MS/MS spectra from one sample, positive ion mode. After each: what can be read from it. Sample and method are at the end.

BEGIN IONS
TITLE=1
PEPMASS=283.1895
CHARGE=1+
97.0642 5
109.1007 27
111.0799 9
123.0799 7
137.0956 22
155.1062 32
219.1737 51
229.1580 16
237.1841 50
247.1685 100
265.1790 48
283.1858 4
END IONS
Ion formula C16H27O4+; adduct and structure open. Observed at 7.5 min.
Fragment ions: 97.0642: C6H9O+; 109.1007: C8H13+; 111.0799: C7H11O+; 137.0956: C9H13O+; 155.1062: C9H15O2+; 219.1737: C15H23O+ loss of CH2O2 + H2O; 229.1580: C16H21O+ loss of 3 H2O; 237.1841: C15H25O2+ loss of CH2O2; 247.1685: C16H23O2+ loss of 2 H2O; 265.1790: C16H25O3+ loss of H2O

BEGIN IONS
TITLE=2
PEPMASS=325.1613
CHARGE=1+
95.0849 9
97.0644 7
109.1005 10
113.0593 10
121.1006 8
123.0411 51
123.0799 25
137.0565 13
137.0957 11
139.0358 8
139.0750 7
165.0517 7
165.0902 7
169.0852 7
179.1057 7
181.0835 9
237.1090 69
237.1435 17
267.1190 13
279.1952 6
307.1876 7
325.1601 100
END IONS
C15H26NaO6+; most likely C15H26O6 as [M+Na]+. No structure assigned. Observed at 7.6 min.
Fragment ions: 95.0849: C7H11+; 97.0644: C6H9O+; 109.1005: C8H13+; 113.0593: C6H9O2+; 121.1006: C9H13+; 137.0565: C6H10NaO2+; 137.0957: C9H13O+; 139.0358: C5H8NaO3+; 139.0750: C8H11O2+; 165.0517: C7H10NaO3+; 165.0902: C10H13O2+; 169.0852: C9H13O3+; 179.1057: C11H15O2+; 181.0835: C8H14NaO3+; 237.1090: C11H18NaO4+ loss of C4H8O2; 267.1190: C12H20NaO5+ loss of C3H6O; 325.1601: C15H26NaO6+ precursor

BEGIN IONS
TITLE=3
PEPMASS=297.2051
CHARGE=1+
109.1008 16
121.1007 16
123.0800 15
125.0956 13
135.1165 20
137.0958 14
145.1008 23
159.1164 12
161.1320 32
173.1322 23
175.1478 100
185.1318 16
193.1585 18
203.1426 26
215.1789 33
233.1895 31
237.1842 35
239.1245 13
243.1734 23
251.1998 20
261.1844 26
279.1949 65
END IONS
Ion formula C17H29O4+; adduct and structure open. Observed at 7.6 min.
Fragment ions: 109.1008: C8H13+; 121.1007: C9H13+; 125.0956: C8H13O+; 135.1165: C10H15+; 137.0958: C9H13O+; 145.1008: C11H13+; 159.1164: C12H15+; 161.1320: C12H17+; 175.1478: C13H19+; 185.1318: C14H17+; 193.1585: C13H21O+; 203.1426: C14H19O+ loss of C3H10O3; 215.1789: C16H23+ loss of CH6O4; 233.1895: C16H25O+ loss of CH2O2 + H2O; 237.1842: C15H25O2+ loss of C2H4O2; 243.1734: C17H23O+ loss of 3 H2O; 251.1998: C16H27O2+ loss of CH2O2; 261.1844: C17H25O2+ loss of 2 H2O; 279.1949: C17H27O3+ loss of H2O

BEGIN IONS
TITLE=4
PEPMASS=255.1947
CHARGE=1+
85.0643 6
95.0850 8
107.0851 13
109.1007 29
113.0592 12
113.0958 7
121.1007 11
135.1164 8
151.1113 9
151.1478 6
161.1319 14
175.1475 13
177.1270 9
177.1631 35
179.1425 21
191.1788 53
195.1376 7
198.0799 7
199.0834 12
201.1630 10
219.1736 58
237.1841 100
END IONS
Ion formula C15H27O3+; adduct and structure open. Observed at 8.0 min.
Fragment ions: 85.0643: C5H9O+; 95.0850: C7H11+; 107.0851: C8H11+; 109.1007: C8H13+; 113.0592: C6H9O2+; 113.0958: C7H13O+; 121.1007: C9H13+; 135.1164: C10H15+; 151.1113: C10H15O+; 151.1478: C11H19+; 161.1319: C12H17+ loss of C3H10O3; 175.1475: C13H19+ loss of C2H8O3; 177.1270: C12H17O+ loss of C3H10O2; 177.1631: C13H21+ loss of C2H6O3; 179.1425: C12H19O+ loss of C3H8O2; 191.1788: C14H23+ loss of CH2O2 + H2O; 195.1376: C12H19O2+ loss of C3H8O; 201.1630: C15H21+ loss of 3 H2O; 219.1736: C15H23O+ loss of 2 H2O; 237.1841: C15H25O2+ loss of H2O

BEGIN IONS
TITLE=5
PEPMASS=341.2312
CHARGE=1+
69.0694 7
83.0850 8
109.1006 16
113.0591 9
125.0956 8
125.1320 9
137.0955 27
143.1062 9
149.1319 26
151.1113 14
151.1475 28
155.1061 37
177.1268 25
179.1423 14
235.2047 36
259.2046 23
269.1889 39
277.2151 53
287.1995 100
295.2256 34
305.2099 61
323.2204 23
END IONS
Ion formula C19H33O5+; adduct and structure open. Observed at 8.1 min.
Fragment ions: 69.0694: C5H9+; 83.0850: C6H11+; 109.1006: C8H13+; 113.0591: C6H9O2+; 125.0956: C8H13O+; 125.1320: C9H17+; 137.0955: C9H13O+; 143.1062: C8H15O2+; 149.1319: C11H17+; 151.1113: C10H15O+; 151.1475: C11H19+; 155.1061: C9H15O2+; 177.1268: C12H17O+; 179.1423: C12H19O+; 235.2047: C16H27O+; 259.2046: C18H27O+ loss of CH6O4; 269.1889: C19H25O+ loss of H8O4; 277.2151: C18H29O2+ loss of CH2O2 + H2O; 287.1995: C19H27O2+ loss of 3 H2O; 295.2256: C18H31O3+ loss of CH2O2; 305.2099: C19H29O3+ loss of 2 H2O; 323.2204: C19H31O4+ loss of H2O

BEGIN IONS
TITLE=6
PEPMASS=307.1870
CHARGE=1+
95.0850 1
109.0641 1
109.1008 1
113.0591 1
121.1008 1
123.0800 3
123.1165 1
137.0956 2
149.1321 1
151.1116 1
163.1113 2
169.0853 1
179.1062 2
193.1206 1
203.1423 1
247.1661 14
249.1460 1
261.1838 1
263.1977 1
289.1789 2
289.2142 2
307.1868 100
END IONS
C16H28NaO4+; most likely C16H28O4 as [M+Na]+. No structure assigned. Observed at 8.2 min.
Fragment ions: 95.0850: C7H11+; 109.0641: C7H9O+; 109.1008: C8H13+; 113.0591: C6H9O2+; 121.1008: C9H13+; 123.1165: C9H15+; 137.0956: C9H13O+; 149.1321: C11H17+; 151.1116: C10H15O+; 163.1113: C11H15O+; 169.0853: C9H13O3+; 179.1062: C11H15O2+; 203.1423: C14H19O+; 247.1661: C14H24NaO2+ loss of C2H4O2; 263.1977: C15H28NaO2+ loss of CO2; 307.1868: C16H28NaO4+ precursor

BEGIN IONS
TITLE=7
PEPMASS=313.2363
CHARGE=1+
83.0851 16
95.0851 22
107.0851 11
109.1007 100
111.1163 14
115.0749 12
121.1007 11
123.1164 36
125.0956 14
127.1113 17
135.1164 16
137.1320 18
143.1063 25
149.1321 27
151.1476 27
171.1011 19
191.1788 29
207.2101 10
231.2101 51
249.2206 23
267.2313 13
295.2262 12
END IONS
Ion formula C18H33O4+; adduct and structure open. Observed at 8.5 min.
Fragment ions: 83.0851: C6H11+; 95.0851: C7H11+; 107.0851: C8H11+; 109.1007: C8H13+; 111.1163: C8H15+; 115.0749: C6H11O2+; 121.1007: C9H13+; 123.1164: C9H15+; 125.0956: C8H13O+; 127.1113: C8H15O+; 135.1164: C10H15+; 137.1320: C10H17+; 143.1063: C8H15O2+; 149.1321: C11H17+; 151.1476: C11H19+; 171.1011: C9H15O3+; 191.1788: C14H23+; 207.2101: C15H27+; 231.2101: C17H27+ loss of CH6O4; 249.2206: C17H29O+ loss of CH2O2 + H2O; 267.2313: C17H31O2+ loss of CH2O2; 295.2262: C18H31O3+ loss of H2O

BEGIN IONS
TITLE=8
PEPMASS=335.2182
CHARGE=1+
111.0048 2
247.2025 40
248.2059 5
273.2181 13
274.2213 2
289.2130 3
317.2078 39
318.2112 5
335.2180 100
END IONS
C18H32NaO4+; most likely C18H32O4 as [M+Na]+. No structure assigned. Observed at 8.5 min.
Fragment ions: 111.0048: C3H4NaO3+; 247.2025: C15H28NaO+ loss of C3H4O3; 273.2181: C17H30NaO+ loss of CH2O3; 289.2130: C17H30NaO2+ loss of CH2O2; 317.2078: C18H30NaO3+ loss of H2O; 335.2180: C18H32NaO4+ precursor

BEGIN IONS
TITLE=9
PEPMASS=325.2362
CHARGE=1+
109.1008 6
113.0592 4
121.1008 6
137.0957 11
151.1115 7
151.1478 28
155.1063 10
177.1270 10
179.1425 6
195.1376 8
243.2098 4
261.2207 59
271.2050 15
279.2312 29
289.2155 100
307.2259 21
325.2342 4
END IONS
C19H33O4+; most likely C19H32O4 as [M+H]+. No structure assigned. Observed at 8.9 min.
Fragment ions: 109.1008: C8H13+; 113.0592: C6H9O2+; 121.1008: C9H13+; 137.0957: C9H13O+; 151.1115: C10H15O+; 151.1478: C11H19+; 155.1063: C9H15O2+; 177.1270: C12H17O+; 179.1425: C12H19O+; 195.1376: C12H19O2+; 243.2098: C18H27+ loss of CH6O4; 261.2207: C18H29O+ loss of CH2O2 + H2O; 271.2050: C19H27O+ loss of 3 H2O; 279.2312: C18H31O2+ loss of CH2O2; 289.2155: C19H29O2+ loss of 2 H2O; 307.2259: C19H31O3+ loss of H2O; 325.2342: C19H33O4+ precursor

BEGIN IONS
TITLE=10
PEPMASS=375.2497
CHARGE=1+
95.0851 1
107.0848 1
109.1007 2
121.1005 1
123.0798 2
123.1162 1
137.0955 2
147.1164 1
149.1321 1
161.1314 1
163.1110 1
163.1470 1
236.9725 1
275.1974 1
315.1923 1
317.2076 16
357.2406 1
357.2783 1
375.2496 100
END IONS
C21H36NaO4+; most likely C21H36O4 as [M+Na]+. No structure assigned. Observed at 9.0 min.
Fragment ions: 95.0851: C7H11+; 107.0848: C8H11+; 109.1007: C8H13+; 121.1005: C9H13+; 123.1162: C9H15+; 137.0955: C9H13O+; 147.1164: C11H15+; 149.1321: C11H17+; 161.1314: C12H17+; 163.1110: C11H15O+; 163.1470: C12H19+; 275.1974: C16H28NaO2+; 315.1923: C18H28NaO3+ loss of C3H8O; 317.2076: C18H30NaO3+ loss of C3H6O; 357.2406: C21H34NaO3+ loss of H2O; 375.2496: C21H36NaO4+ precursor

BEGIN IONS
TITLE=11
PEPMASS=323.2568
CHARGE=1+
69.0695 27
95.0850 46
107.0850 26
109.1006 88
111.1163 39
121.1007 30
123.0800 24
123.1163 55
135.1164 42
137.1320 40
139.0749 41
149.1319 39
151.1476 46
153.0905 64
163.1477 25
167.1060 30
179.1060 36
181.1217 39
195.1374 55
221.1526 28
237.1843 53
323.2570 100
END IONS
Ion formula C20H35O3+; adduct and structure open. Observed at 9.1 min.
Fragment ions: 69.0695: C5H9+; 95.0850: C7H11+; 107.0850: C8H11+; 109.1006: C8H13+; 111.1163: C8H15+; 121.1007: C9H13+; 123.1163: C9H15+; 135.1164: C10H15+; 137.1320: C10H17+; 139.0749: C8H11O2+; 149.1319: C11H17+; 151.1476: C11H19+; 153.0905: C9H13O2+; 163.1477: C12H19+; 167.1060: C10H15O2+; 179.1060: C11H15O2+; 181.1217: C11H17O2+; 195.1374: C12H19O2+; 221.1526: C14H21O2+; 237.1843: C15H25O2+ loss of C5H10O; 323.2570: C20H35O3+ precursor

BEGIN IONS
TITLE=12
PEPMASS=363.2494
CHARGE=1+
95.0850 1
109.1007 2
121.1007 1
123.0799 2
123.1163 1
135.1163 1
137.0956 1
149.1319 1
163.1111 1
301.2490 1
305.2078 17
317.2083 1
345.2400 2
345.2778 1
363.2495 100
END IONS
C20H36NaO4+; most likely C20H36O4 as [M+Na]+. No structure assigned. Observed at 9.1 min.
Fragment ions: 95.0850: C7H11+; 109.1007: C8H13+; 121.1007: C9H13+; 123.1163: C9H15+; 135.1163: C10H15+; 137.0956: C9H13O+; 149.1319: C11H17+; 163.1111: C11H15O+; 301.2490: C19H34NaO+ loss of CH2O3; 317.2083: C18H30NaO3+ loss of C2H6O; 345.2400: C20H34NaO3+ loss of H2O; 363.2495: C20H36NaO4+ precursor

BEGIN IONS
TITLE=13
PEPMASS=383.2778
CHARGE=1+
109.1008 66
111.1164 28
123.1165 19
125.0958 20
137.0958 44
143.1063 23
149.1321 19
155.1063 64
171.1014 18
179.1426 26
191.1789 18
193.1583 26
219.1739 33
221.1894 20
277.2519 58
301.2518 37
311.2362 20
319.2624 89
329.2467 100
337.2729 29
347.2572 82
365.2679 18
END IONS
C22H39O5+; most likely C22H38O5 as [M+H]+. No structure assigned. Observed at 9.1 min.
Fragment ions: 109.1008: C8H13+; 111.1164: C8H15+; 123.1165: C9H15+; 125.0958: C8H13O+; 137.0958: C9H13O+; 143.1063: C8H15O2+; 149.1321: C11H17+; 155.1063: C9H15O2+; 171.1014: C9H15O3+; 179.1426: C12H19O+; 191.1789: C14H23+; 193.1583: C13H21O+; 219.1739: C15H23O+; 221.1894: C15H25O+; 277.2519: C19H33O+; 301.2518: C21H33O+ loss of CH6O4; 311.2362: C22H31O+ loss of H8O4; 319.2624: C21H35O2+ loss of CH2O2 + H2O; 329.2467: C22H33O2+ loss of 3 H2O; 337.2729: C21H37O3+ loss of CH2O2; 347.2572: C22H35O3+ loss of 2 H2O; 365.2679: C22H37O4+ loss of H2O

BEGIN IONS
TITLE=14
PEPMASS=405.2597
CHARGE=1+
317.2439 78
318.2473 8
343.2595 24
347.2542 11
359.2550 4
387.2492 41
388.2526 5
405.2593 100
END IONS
C22H38NaO5+; most likely C22H38O5 as [M+Na]+. No structure assigned. Observed at 9.1 min.
Fragment ions: 317.2439: C19H34NaO2+ loss of C3H4O3; 343.2595: C21H36NaO2+ loss of CH2O3; 347.2542: C20H36NaO3+ loss of C2H2O2; 359.2550: C21H36NaO3+ loss of CH2O2; 387.2492: C22H36NaO4+ loss of H2O; 405.2593: C22H38NaO5+ precursor

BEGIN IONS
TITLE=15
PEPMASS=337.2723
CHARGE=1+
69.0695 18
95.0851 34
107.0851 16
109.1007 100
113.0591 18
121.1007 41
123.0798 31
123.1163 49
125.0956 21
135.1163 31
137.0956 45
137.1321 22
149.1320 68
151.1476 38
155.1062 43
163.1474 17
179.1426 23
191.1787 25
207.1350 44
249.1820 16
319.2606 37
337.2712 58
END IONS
Ion formula C21H37O3+; adduct and structure open. Observed at 9.2 min.
Fragment ions: 69.0695: C5H9+; 95.0851: C7H11+; 107.0851: C8H11+; 109.1007: C8H13+; 113.0591: C6H9O2+; 121.1007: C9H13+; 123.1163: C9H15+; 125.0956: C8H13O+; 135.1163: C10H15+; 137.0956: C9H13O+; 137.1321: C10H17+; 149.1320: C11H17+; 151.1476: C11H19+; 155.1062: C9H15O2+; 163.1474: C12H19+; 179.1426: C12H19O+; 191.1787: C14H23+; 319.2606: C21H35O2+ loss of H2O; 337.2712: C21H37O3+ precursor

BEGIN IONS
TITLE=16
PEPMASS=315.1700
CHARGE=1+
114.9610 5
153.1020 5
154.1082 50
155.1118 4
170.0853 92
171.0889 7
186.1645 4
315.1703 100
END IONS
Not annotated. Observed at 9.3 min.

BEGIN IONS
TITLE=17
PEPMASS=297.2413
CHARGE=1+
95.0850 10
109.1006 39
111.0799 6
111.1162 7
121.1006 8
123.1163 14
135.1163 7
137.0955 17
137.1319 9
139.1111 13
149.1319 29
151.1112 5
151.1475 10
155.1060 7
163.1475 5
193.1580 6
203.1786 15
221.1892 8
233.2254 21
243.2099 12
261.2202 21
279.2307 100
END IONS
C18H33O3+; most likely C18H32O3 as [M+H]+. No structure assigned. Observed at 9.3 min.
Fragment ions: 95.0850: C7H11+; 109.1006: C8H13+; 111.0799: C7H11O+; 111.1162: C8H15+; 121.1006: C9H13+; 123.1163: C9H15+; 135.1163: C10H15+; 137.0955: C9H13O+; 137.1319: C10H17+; 139.1111: C9H15O+; 149.1319: C11H17+; 151.1112: C10H15O+; 151.1475: C11H19+; 155.1060: C9H15O2+; 163.1475: C12H19+; 193.1580: C13H21O+; 203.1786: C15H23+ loss of C3H10O3; 221.1892: C15H25O+ loss of C3H8O2; 233.2254: C17H29+ loss of CH2O2 + H2O; 243.2099: C18H27+ loss of 3 H2O; 261.2202: C18H29O+ loss of 2 H2O; 279.2307: C18H31O2+ loss of H2O

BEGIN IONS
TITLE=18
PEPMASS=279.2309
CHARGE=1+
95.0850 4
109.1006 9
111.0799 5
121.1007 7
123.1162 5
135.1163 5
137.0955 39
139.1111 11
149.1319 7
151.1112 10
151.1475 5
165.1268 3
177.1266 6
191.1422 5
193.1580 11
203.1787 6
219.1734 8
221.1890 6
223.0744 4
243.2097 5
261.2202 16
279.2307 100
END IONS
Ion formula C18H31O2+; adduct and structure open. Possibly an in-source product of scan 17. Observed at 9.3 min.
Fragment ions: 95.0850: C7H11+; 109.1006: C8H13+; 111.0799: C7H11O+; 121.1007: C9H13+; 123.1162: C9H15+; 135.1163: C10H15+; 137.0955: C9H13O+; 139.1111: C9H15O+; 149.1319: C11H17+; 151.1112: C10H15O+; 151.1475: C11H19+; 165.1268: C11H17O+; 177.1266: C12H17O+; 191.1422: C13H19O+ loss of C5H12O; 193.1580: C13H21O+ loss of C5H10O; 203.1787: C15H23+ loss of C3H8O2; 219.1734: C15H23O+ loss of C3H8O; 221.1890: C15H25O+ loss of C3H6O; 243.2097: C18H27+ loss of 2 H2O; 261.2202: C18H29O+ loss of H2O; 279.2307: C18H31O2+ precursor

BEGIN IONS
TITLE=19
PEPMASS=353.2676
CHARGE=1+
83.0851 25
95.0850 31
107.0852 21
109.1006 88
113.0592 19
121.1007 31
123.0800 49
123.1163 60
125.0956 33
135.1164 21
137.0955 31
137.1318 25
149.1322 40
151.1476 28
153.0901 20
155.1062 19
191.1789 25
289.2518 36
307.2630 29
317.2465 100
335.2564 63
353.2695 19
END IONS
C21H37O4+; most likely C21H36O4 as [M+H]+. No structure assigned. Observed at 9.4 min.
Fragment ions: 83.0851: C6H11+; 95.0850: C7H11+; 107.0852: C8H11+; 109.1006: C8H13+; 113.0592: C6H9O2+; 121.1007: C9H13+; 123.1163: C9H15+; 125.0956: C8H13O+; 135.1164: C10H15+; 137.0955: C9H13O+; 137.1318: C10H17+; 149.1322: C11H17+; 151.1476: C11H19+; 153.0901: C9H13O2+; 155.1062: C9H15O2+; 191.1789: C14H23+; 289.2518: C20H33O+ loss of CH2O2 + H2O; 307.2630: C20H35O2+ loss of CH2O2; 317.2465: C21H33O2+ loss of 2 H2O; 335.2564: C21H35O3+ loss of H2O; 353.2695: C21H37O4+ precursor

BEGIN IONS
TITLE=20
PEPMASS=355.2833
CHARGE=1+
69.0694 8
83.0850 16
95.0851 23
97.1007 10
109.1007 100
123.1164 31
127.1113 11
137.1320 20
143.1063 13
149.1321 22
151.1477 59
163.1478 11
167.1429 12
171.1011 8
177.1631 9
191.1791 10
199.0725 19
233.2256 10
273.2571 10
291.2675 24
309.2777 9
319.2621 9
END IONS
C21H39O4+; most likely C21H38O4 as [M+H]+. No structure assigned. Observed at 9.5 min.
Fragment ions: 69.0694: C5H9+; 83.0850: C6H11+; 95.0851: C7H11+; 97.1007: C7H13+; 109.1007: C8H13+; 123.1164: C9H15+; 127.1113: C8H15O+; 137.1320: C10H17+; 143.1063: C8H15O2+; 149.1321: C11H17+; 151.1477: C11H19+; 163.1478: C12H19+; 167.1429: C11H19O+; 171.1011: C9H15O3+; 177.1631: C13H21+; 191.1791: C14H23+; 233.2256: C17H29+; 273.2571: C20H33+ loss of CH6O4; 291.2675: C20H35O+ loss of CH2O2 + H2O; 309.2777: C20H37O2+ loss of CH2O2; 319.2621: C21H35O2+ loss of 2 H2O

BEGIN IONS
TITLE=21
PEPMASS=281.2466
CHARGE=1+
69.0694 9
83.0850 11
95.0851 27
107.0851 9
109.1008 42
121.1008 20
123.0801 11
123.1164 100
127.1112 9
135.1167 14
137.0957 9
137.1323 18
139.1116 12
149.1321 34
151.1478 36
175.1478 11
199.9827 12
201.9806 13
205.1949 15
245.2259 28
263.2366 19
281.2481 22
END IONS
Ion formula C18H33O2+; adduct and structure open. Observed at 9.5 min.
Fragment ions: 69.0694: C5H9+; 83.0850: C6H11+; 95.0851: C7H11+; 107.0851: C8H11+; 109.1008: C8H13+; 121.1008: C9H13+; 123.1164: C9H15+; 127.1112: C8H15O+; 135.1167: C10H15+; 137.0957: C9H13O+; 137.1323: C10H17+; 139.1116: C9H15O+; 149.1321: C11H17+; 151.1478: C11H19+; 205.1949: C15H25+ loss of C3H8O2; 245.2259: C18H29+ loss of 2 H2O; 263.2366: C18H31O+ loss of H2O; 281.2481: C18H33O2+ precursor

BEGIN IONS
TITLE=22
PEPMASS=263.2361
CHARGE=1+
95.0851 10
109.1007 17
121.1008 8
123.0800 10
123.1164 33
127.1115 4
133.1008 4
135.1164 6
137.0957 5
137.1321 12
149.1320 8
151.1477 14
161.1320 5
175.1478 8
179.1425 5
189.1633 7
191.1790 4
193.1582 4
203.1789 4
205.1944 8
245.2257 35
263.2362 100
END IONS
Ion formula C18H31O+; adduct and structure open. Class: Fatty Acyls. Possibly an in-source product of scan 21. Observed at 9.5 min.
Fragment ions: 95.0851: C7H11+; 109.1007: C8H13+; 121.1008: C9H13+; 123.1164: C9H15+; 127.1115: C8H15O+; 133.1008: C10H13+; 135.1164: C10H15+; 137.0957: C9H13O+; 137.1321: C10H17+; 149.1320: C11H17+; 151.1477: C11H19+; 161.1320: C12H17+; 175.1478: C13H19+ loss of C5H12O; 179.1425: C12H19O+ loss of C6H12; 189.1633: C14H21+ loss of C4H10O; 191.1790: C14H23+ loss of C4H8O; 193.1582: C13H21O+ loss of C5H10; 203.1789: C15H23+ loss of C3H8O; 205.1944: C15H25+ loss of C3H6O; 245.2257: C18H29+ loss of H2O; 263.2362: C18H31O+ precursor

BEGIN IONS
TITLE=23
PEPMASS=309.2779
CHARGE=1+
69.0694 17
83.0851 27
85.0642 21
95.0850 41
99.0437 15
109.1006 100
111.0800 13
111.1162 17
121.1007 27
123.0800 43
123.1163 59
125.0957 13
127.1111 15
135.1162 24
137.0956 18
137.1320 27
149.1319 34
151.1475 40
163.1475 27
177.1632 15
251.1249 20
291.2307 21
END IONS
C20H37O2+; most likely C20H36O2 as [M+H]+. No structure assigned. Observed at 9.6 min.
Fragment ions: 69.0694: C5H9+; 83.0851: C6H11+; 85.0642: C5H9O+; 95.0850: C7H11+; 99.0437: C5H7O2+; 109.1006: C8H13+; 111.0800: C7H11O+; 111.1162: C8H15+; 121.1007: C9H13+; 123.1163: C9H15+; 125.0957: C8H13O+; 127.1111: C8H15O+; 135.1162: C10H15+; 137.0956: C9H13O+; 137.1320: C10H17+; 149.1319: C11H17+; 151.1475: C11H19+; 163.1475: C12H19+; 177.1632: C13H21+

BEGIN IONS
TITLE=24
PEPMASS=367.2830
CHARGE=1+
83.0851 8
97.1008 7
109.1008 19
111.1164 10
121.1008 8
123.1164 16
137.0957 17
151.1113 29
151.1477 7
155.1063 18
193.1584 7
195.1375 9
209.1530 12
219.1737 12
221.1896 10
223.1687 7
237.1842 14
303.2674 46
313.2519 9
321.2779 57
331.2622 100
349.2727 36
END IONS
Ion formula C22H39O4+; adduct and structure open. Observed at 9.7 min.
Fragment ions: 83.0851: C6H11+; 97.1008: C7H13+; 109.1008: C8H13+; 111.1164: C8H15+; 121.1008: C9H13+; 123.1164: C9H15+; 137.0957: C9H13O+; 151.1113: C10H15O+; 151.1477: C11H19+; 155.1063: C9H15O2+; 193.1584: C13H21O+; 195.1375: C12H19O2+; 209.1530: C13H21O2+; 219.1737: C15H23O+; 221.1896: C15H25O+; 223.1687: C14H23O2+; 237.1842: C15H25O2+; 303.2674: C21H35O+ loss of CH2O2 + H2O; 313.2519: C22H33O+ loss of 3 H2O; 321.2779: C21H37O2+ loss of CH2O2; 331.2622: C22H35O2+ loss of 2 H2O; 349.2727: C22H37O3+ loss of H2O

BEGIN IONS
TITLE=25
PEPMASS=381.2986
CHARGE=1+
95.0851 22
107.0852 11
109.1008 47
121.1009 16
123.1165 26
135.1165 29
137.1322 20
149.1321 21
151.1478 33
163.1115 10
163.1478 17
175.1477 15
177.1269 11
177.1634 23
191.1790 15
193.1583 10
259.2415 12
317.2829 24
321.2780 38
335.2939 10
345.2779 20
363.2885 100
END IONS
Ion formula C23H41O4+; adduct and structure open. Observed at 9.7 min.
Fragment ions: 95.0851: C7H11+; 107.0852: C8H11+; 109.1008: C8H13+; 121.1009: C9H13+; 123.1165: C9H15+; 135.1165: C10H15+; 137.1322: C10H17+; 149.1321: C11H17+; 151.1478: C11H19+; 163.1115: C11H15O+; 163.1478: C12H19+; 175.1477: C13H19+; 177.1269: C12H17O+; 177.1634: C13H21+; 191.1790: C14H23+; 193.1583: C13H21O+; 259.2415: C19H31+; 317.2829: C22H37O+ loss of CH2O2 + H2O; 321.2780: C21H37O2+ loss of C2H4O2; 335.2939: C22H39O2+ loss of CH2O2; 345.2779: C23H37O2+ loss of 2 H2O; 363.2885: C23H39O3+ loss of H2O

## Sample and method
Instrument: LTQ Orbitrap Elite
This injection: run type: standard; material: sea spray aerosol on filter
Dataset: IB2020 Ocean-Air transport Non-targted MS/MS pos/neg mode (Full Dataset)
